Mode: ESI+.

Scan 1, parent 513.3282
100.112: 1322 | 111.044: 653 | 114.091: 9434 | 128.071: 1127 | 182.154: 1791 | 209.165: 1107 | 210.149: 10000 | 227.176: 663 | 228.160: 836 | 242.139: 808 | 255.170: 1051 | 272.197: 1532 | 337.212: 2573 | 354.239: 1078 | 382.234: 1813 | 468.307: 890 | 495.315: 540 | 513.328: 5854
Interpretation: Ion C25H45N4O7+, likely [M+H]+ of C25H44N4O7; structure open. tR 304 s.
Assigned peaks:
  513.328: precursor
  468.307: C24H42N3O6+ (loss of CH3NO)
  382.234: C19H32N3O5+ (loss of C6H13NO2)
  354.239: C18H32N3O4+ (loss of C7H13NO3)
  337.212: C18H29N2O4+ (loss of C7H16N2O3)
  272.197: C13H26N3O3+
  255.170: C13H23N2O3+
  242.139: C12H20NO4+
  228.160: C12H22NO3+
  227.176: C12H23N2O2+
  210.149: C12H20NO2+
  209.165: C12H21N2O+
  182.154: C11H20NO+
  128.071: C6H10NO2+
  114.091: C6H12NO+
  111.044: C6H7O2+
  100.112: C6H14N+

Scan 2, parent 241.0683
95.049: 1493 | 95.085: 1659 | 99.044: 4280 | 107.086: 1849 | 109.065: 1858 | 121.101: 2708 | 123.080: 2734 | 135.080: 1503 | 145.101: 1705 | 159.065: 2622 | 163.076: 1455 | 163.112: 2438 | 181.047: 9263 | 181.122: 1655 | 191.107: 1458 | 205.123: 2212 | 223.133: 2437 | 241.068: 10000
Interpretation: Ion C9H14NaO6+, likely [M+Na]+ of C9H14O6; structure open. tR 311 s.
Chance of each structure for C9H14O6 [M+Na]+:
  19% triacetin, CC(=O)OCC(COC(C)=O)OC(C)=O
  8% 1,1-diacetyloxypropan-2-yl acetate, CC(=O)OC(C)C(OC(C)=O)OC(C)=O
  73% something else
Assigned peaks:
  241.068: precursor
  181.047: C7H10NaO4+ (loss of C2H4O2)
  159.065: C7H11O4+ (loss of C2H3NaO2)
  123.080: C8H11O+ (loss of CH3NaO5)
  109.065: C7H9O+ (loss of C2H5NaO5)
  99.044: C5H7O2+ (loss of C4H7NaO4)
  95.085: C7H11+ (loss of C2H3NaO6)
  95.049: C6H7O+ (loss of C3H7NaO5)

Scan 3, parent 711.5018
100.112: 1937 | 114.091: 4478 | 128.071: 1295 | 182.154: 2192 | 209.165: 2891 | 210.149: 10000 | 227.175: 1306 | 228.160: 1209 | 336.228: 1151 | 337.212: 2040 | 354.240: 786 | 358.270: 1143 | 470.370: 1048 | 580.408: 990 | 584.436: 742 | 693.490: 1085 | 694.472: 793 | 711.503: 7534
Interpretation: Ion C36H67N6O8+, likely [M+H]+ of C36H66N6O8; structure open. tR 312 s.
Assigned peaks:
  711.503: precursor
  693.490: C36H65N6O7+ (loss of H2O)
  580.408: C30H54N5O6+ (loss of C6H13NO2)
  470.370: C24H48N5O4+
  358.270: C18H36N3O4+
  337.212: C18H29N2O4+
  336.228: C18H30N3O3+
  228.160: C12H22NO3+
  227.175: C12H23N2O2+
  210.149: C12H20NO2+
  209.165: C12H21N2O+
  182.154: C11H20NO+
  128.071: C6H10NO2+
  114.091: C6H12NO+
  100.112: C6H14N+

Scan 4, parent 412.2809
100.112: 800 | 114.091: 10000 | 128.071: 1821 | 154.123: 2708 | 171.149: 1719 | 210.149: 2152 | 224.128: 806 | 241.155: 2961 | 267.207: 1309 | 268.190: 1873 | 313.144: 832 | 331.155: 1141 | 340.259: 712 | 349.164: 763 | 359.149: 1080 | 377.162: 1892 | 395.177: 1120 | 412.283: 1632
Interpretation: Tentative composition C21H38N3O5+. tR 314 s.
Assigned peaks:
  412.283: precursor
  340.259: C18H34N3O3+ (loss of C3H4O2)
  268.190: C15H26NO3+ (loss of C6H12N2O2)
  267.207: C15H27N2O2+ (loss of C6H11NO3)
  241.155: C12H21N2O3+ (loss of C9H17NO2)
  224.128: C12H18NO3+ (loss of C9H20N2O2)
  210.149: C12H20NO2+
  171.149: C9H19N2O+
  154.123: C9H16NO+
  128.071: C6H10NO2+
  114.091: C6H12NO+
  100.112: C6H14N+

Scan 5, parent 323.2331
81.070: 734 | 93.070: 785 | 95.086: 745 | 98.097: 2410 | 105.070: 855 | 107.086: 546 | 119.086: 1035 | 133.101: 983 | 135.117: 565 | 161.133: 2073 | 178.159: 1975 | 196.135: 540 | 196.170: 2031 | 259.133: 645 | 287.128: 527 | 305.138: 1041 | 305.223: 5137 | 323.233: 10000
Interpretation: The ion is C18H31N2O3+. tR 329 s.
Assigned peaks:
  323.233: precursor
  305.223: C18H29N2O2+ (loss of H2O)
  196.170: C12H22NO+ (loss of C6H9NO2)
  178.159: C12H20N+ (loss of C6H11NO3)
  161.133: C12H17+ (loss of C6H14N2O3)
  135.117: C10H15+ (loss of C8H16N2O3)
  133.101: C10H13+ (loss of C8H18N2O3)
  119.086: C9H11+
  107.086: C8H11+
  105.070: C8H9+
  98.097: C6H12N+
  95.086: C7H11+
  93.070: C7H9+
  81.070: C6H9+

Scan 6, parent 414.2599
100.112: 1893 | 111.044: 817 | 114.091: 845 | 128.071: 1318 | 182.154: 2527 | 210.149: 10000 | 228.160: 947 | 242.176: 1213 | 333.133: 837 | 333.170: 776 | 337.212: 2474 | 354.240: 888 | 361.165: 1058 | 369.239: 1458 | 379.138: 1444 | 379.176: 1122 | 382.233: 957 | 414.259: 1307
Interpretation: Ion C20H36N3O6+, likely [M+H]+ of C20H35N3O6; structure open. tR 331 s.
Assigned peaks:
  414.259: precursor
  382.233: C19H32N3O5+ (loss of CH4O)
  369.239: C19H33N2O5+ (loss of CH3NO)
  354.240: C18H32N3O4+ (loss of C2H4O2)
  337.212: C18H29N2O4+ (loss of C2H7NO2)
  242.176: C13H24NO3+ (loss of C7H12N2O3)
  228.160: C12H22NO3+ (loss of C8H14N2O3)
  210.149: C12H20NO2+
  182.154: C11H20NO+
  128.071: C6H10NO2+
  114.091: C6H12NO+
  111.044: C6H7O2+
  100.112: C6H14N+

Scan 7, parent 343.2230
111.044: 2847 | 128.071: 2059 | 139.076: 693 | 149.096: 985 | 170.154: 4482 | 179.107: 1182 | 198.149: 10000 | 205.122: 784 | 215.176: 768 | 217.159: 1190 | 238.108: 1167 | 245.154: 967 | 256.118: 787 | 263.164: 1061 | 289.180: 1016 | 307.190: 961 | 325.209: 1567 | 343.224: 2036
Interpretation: Ion C17H31N2O5+, likely [M+H]+ of C17H30N2O5; structure open. tR 333 s.
Assigned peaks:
  343.224: precursor
  263.164: C16H23O3+ (loss of CH8N2O2)
  256.118: C12H18NO5+ (loss of C5H13N)
  245.154: C16H21O2+ (loss of CH10N2O3)
  217.159: C15H21O+ (loss of C2H10N2O4)
  215.176: C11H23N2O2+ (loss of C6H8O3)
  198.149: C11H20NO2+ (loss of C6H11NO3)
  179.107: C11H15O2+ (loss of C6H16N2O3)
  170.154: C10H20NO+ (loss of C7H11NO4)
  149.096: C10H13O+ (loss of C7H18N2O4)
  139.076: C8H11O2+
  128.071: C6H10NO2+
  111.044: C6H7O2+

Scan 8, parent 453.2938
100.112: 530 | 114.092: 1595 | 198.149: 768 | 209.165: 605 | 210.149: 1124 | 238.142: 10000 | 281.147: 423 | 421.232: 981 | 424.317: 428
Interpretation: Ion C22H42N2NaO6+, likely [2M+Na]+ of C11H21NO3; structure open. Likely class: Fatty Acyls. This ion alone may not settle the call. tR 350 s.
Assigned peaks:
  281.147: C12H22N2NaO4+ (loss of C10H20O2)
  238.142: C11H21NNaO3+
  210.149: C12H20NO2+
  209.165: C12H21N2O+
  198.149: C11H20NO2+
  114.092: C6H12NO+
  100.112: C6H14N+

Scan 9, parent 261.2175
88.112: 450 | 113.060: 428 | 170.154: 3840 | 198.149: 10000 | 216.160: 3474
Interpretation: The ion is C13H29N2O3+. tR 350 s.
Assigned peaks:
  216.160: C11H22NO3+ (loss of C2H7N)
  198.149: C11H20NO2+ (loss of C2H9NO)
  170.154: C10H20NO+ (loss of C3H9NO2)
  113.060: C6H9O2+ (loss of C7H20N2O)
  88.112: C5H14N+ (loss of C8H15NO3)

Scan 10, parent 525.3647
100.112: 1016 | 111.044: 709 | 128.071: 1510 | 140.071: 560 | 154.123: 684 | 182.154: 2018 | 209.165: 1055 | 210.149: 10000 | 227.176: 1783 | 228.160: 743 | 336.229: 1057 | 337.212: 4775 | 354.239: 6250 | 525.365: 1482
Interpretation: Ion C27H49N4O6+, likely [M+H]+ of C27H48N4O6; structure open. tR 355 s.
Assigned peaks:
  525.365: precursor
  354.239: C18H32N3O4+ (loss of C9H17NO2)
  337.212: C18H29N2O4+ (loss of C9H20N2O2)
  336.229: C18H30N3O3+ (loss of C9H19NO3)
  228.160: C12H22NO3+
  227.176: C12H23N2O2+
  210.149: C12H20NO2+
  209.165: C12H21N2O+
  182.154: C11H20NO+
  154.123: C9H16NO+
  140.071: C7H10NO2+
  128.071: C6H10NO2+
  111.044: C6H7O2+
  100.112: C6H14N+

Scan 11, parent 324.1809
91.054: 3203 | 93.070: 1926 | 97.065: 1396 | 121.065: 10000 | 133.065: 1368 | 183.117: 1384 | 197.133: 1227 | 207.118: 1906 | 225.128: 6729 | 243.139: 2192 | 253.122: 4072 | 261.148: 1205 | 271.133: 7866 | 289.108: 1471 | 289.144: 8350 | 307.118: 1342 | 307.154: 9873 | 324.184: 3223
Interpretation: The ion is C17H26NO5+. tR 359 s.
Assigned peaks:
  324.184: precursor
  307.154: C17H23O5+ (loss of NH3)
  289.144: C17H21O4+ (loss of H2O + NH3)
  271.133: C17H19O3+ (loss of 2 H2O + NH3)
  261.148: C16H21O3+ (loss of CH5NO2)
  253.122: C17H17O2+ (loss of H9NO3)
  243.139: C16H19O2+ (loss of CH7NO3)
  225.128: C16H17O+ (loss of CH9NO4)
  207.118: C16H15+ (loss of CH11NO5)
  197.133: C15H17+ (loss of C2H9NO5)
  183.117: C14H15+ (loss of C3H11NO5)
  133.065: C9H9O+ (loss of C8H17NO4)
  121.065: C8H9O+
  97.065: C6H9O+
  93.070: C7H9+
  91.054: C7H7+

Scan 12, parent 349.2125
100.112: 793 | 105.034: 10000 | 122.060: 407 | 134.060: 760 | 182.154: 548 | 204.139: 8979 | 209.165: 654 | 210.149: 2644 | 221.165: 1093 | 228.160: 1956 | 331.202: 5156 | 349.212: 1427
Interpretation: Ion C19H29N2O4+, likely [M+H]+ of C19H28N2O4; structure open. tR 366 s.
Chance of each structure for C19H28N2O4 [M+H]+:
  15% O=C(O)CCCCC(=O)NCCCCCCNC(=O)c1ccccc1 (in silico)
  85% something else
Assigned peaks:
  349.212: precursor
  331.202: C19H27N2O3+ (loss of H2O)
  228.160: C12H22NO3+ (loss of C7H7NO)
  221.165: C13H21N2O+ (loss of C6H8O3)
  210.149: C12H20NO2+ (loss of C7H9NO2)
  209.165: C12H21N2O+ (loss of C7H8O3)
  204.139: C13H18NO+ (loss of C6H11NO3)
  182.154: C11H20NO+ (loss of C8H9NO3)
  134.060: C8H8NO+
  122.060: C7H8NO+
  105.034: C7H5O+
  100.112: C6H14N+

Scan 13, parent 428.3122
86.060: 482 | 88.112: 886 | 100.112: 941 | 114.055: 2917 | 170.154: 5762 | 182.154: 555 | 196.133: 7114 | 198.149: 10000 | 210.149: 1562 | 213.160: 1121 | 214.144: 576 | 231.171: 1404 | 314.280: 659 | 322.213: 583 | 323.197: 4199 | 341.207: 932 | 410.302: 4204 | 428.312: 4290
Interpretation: Ion C22H42N3O5+, likely [M+H]+ of C22H41N3O5; structure open. Likely class: Fatty Acyls. tR 372 s.
Assigned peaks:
  428.312: precursor
  410.302: C22H40N3O4+ (loss of H2O)
  341.207: C17H29N2O5+ (loss of C5H13N)
  314.280: C17H36N3O2+ (loss of C5H6O3)
  231.171: C11H23N2O3+ (loss of C11H19NO2)
  214.144: C11H20NO3+
  213.160: C11H21N2O2+
  210.149: C12H20NO2+
  198.149: C11H20NO2+
  196.133: C11H18NO2+
  182.154: C11H20NO+
  170.154: C10H20NO+
  114.055: C5H8NO2+
  100.112: C6H14N+
  88.112: C5H14N+
  86.060: C4H8NO+

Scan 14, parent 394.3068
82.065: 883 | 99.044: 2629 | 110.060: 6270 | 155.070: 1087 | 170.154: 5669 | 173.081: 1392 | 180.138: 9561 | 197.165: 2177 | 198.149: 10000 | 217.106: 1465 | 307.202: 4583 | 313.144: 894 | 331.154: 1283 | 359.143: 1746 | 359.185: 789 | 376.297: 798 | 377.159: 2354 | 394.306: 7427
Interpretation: The ion is C22H40N3O3+. tR 378 s.
Assigned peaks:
  394.306: precursor
  376.297: C22H38N3O2+ (loss of H2O)
  307.202: C17H27N2O3+ (loss of C5H13N)
  198.149: C11H20NO2+ (loss of C11H20N2O)
  197.165: C11H21N2O+ (loss of C11H19NO2)
  180.138: C11H18NO+
  170.154: C10H20NO+
  155.070: C8H11O3+
  110.060: C6H8NO+
  99.044: C5H7O2+
  82.065: C5H8N+

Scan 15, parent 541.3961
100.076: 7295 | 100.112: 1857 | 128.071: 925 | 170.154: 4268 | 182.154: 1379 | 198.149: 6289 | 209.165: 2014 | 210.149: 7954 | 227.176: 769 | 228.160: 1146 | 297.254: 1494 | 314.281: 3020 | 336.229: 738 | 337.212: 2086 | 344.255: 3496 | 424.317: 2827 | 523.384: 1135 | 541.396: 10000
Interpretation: Ion C28H53N4O6+, likely [M+H]+ of C28H52N4O6; structure open. tR 380 s.
Assigned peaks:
  541.396: precursor
  523.384: C28H51N4O5+ (loss of H2O)
  424.317: C23H42N3O4+ (loss of C5H11NO2)
  344.255: C17H34N3O4+ (loss of C11H19NO2)
  337.212: C18H29N2O4+
  336.229: C18H30N3O3+
  314.281: C17H36N3O2+
  297.254: C17H33N2O2+
  228.160: C12H22NO3+
  227.176: C12H23N2O2+
  210.149: C12H20NO2+
  209.165: C12H21N2O+
  198.149: C11H20NO2+
  182.154: C11H20NO+
  170.154: C10H20NO+
  128.071: C6H10NO2+
  100.112: C6H14N+
  100.076: C5H10NO+

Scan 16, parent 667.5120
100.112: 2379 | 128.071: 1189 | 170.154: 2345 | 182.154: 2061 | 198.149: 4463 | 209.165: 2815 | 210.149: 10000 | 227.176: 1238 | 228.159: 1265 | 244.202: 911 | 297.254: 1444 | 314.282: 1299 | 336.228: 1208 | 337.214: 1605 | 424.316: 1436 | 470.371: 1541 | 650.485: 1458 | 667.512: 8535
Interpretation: Ion C35H67N6O6+, likely [M+H]+ of C35H66N6O6; structure open. tR 382 s.
Assigned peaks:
  667.512: precursor
  650.485: C35H64N5O6+ (loss of NH3)
  470.371: C24H48N5O4+ (loss of C11H19NO2)
  424.316: C23H42N3O4+
  337.214: C19H25N6+
  336.228: C18H30N3O3+
  297.254: C17H33N2O2+
  244.202: C12H26N3O2+
  228.159: C12H22NO3+
  227.176: C12H23N2O2+
  210.149: C12H20NO2+
  209.165: C12H21N2O+
  198.149: C11H20NO2+
  182.154: C11H20NO+
  170.154: C10H20NO+
  128.071: C6H10NO2+
  100.112: C6H14N+

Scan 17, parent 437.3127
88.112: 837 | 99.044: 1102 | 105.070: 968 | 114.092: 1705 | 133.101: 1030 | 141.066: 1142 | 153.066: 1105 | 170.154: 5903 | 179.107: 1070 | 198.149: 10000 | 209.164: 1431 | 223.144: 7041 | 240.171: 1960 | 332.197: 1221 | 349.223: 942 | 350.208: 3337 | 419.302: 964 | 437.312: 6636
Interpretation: Ion C23H41N4O4+, likely [M+H]+ of C23H40N4O4; structure open. tR 393 s.
Assigned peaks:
  437.312: precursor
  419.302: C23H39N4O3+ (loss of H2O)
  350.208: C18H28N3O4+ (loss of C5H13N)
  349.223: C18H29N4O3+ (loss of C5H12O)
  240.171: C12H22N3O2+ (loss of C11H19NO2)
  223.144: C12H19N2O2+
  209.164: C12H21N2O+
  198.149: C11H20NO2+
  179.107: C11H15O2+
  170.154: C10H20NO+
  153.066: C7H9N2O2+
  141.066: C6H9N2O2+
  133.101: C10H13+
  114.092: C6H12NO+
  105.070: C8H9+
  99.044: C5H7O2+
  88.112: C5H14N+

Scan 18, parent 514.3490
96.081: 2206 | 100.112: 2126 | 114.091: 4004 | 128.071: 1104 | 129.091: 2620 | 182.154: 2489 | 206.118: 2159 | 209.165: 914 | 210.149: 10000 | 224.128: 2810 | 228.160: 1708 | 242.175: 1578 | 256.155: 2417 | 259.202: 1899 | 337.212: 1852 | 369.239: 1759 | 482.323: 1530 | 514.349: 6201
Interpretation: Ion C26H48N3O7+, likely [M+H]+ of C26H47N3O7; structure open. tR 399 s.
Chance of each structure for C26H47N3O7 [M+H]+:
  46% COC(=O)CCCCCNC(=O)CCCCCNC(=O)CCCCCNC(=O)CCCCC(=O)OC
  54% something else
Assigned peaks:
  514.349: precursor
  482.323: C25H44N3O6+ (loss of CH4O)
  369.239: C19H33N2O5+ (loss of C7H15NO2)
  337.212: C18H29N2O4+ (loss of C8H19NO3)
  259.202: C13H27N2O3+
  256.155: C13H22NO4+
  242.175: C13H24NO3+
  228.160: C12H22NO3+
  224.128: C12H18NO3+
  210.149: C12H20NO2+
  209.165: C12H21N2O+
  206.118: C12H16NO2+
  182.154: C11H20NO+
  129.091: C7H13O2+
  128.071: C6H10NO2+
  114.091: C6H12NO+
  100.112: C6H14N+
  96.081: C6H10N+

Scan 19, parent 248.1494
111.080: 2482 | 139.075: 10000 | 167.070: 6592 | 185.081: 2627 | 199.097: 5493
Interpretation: Ion C11H22NO5+, likely [M+NH4]+ of C11H18O5; structure open. tR 409 s.
Assigned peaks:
  199.097: C10H15O4+ (loss of CH7NO)
  185.081: C9H13O4+ (loss of C2H9NO)
  167.070: C9H11O3+ (loss of C2H11NO2)
  139.075: C8H11O2+ (loss of C3H11NO3)
  111.080: C7H11O+ (loss of C4H11NO4)

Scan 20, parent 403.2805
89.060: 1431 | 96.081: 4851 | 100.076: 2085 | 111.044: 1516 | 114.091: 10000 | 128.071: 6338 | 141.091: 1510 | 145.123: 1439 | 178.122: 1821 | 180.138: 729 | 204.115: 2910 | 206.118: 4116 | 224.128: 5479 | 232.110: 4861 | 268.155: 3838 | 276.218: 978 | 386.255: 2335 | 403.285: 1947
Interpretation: Ion C20H39N2O6+, likely [M+H]+ of C20H38N2O6; structure open. tR 418 s.
Assigned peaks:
  403.285: precursor
  386.255: C20H36NO6+ (loss of NH3)
  276.218: C14H30NO4+ (loss of C6H9NO2)
  206.118: C12H16NO2+ (loss of C8H23NO4)
  204.115: C13H16O2+•
  180.138: C11H18NO+
  178.122: C11H16NO+
  145.123: C8H17O2+
  141.091: C8H13O2+
  128.071: C6H10NO2+
  114.091: C6H12NO+
  111.044: C6H7O2+
  100.076: C5H10NO+
  96.081: C6H10N+
  89.060: C4H9O2+

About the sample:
Source given for the study: environmental samples
Acquired on: Q Exactive
Sample: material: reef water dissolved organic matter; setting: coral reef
Study: Moorea2021 Diel PearlJam Recharge
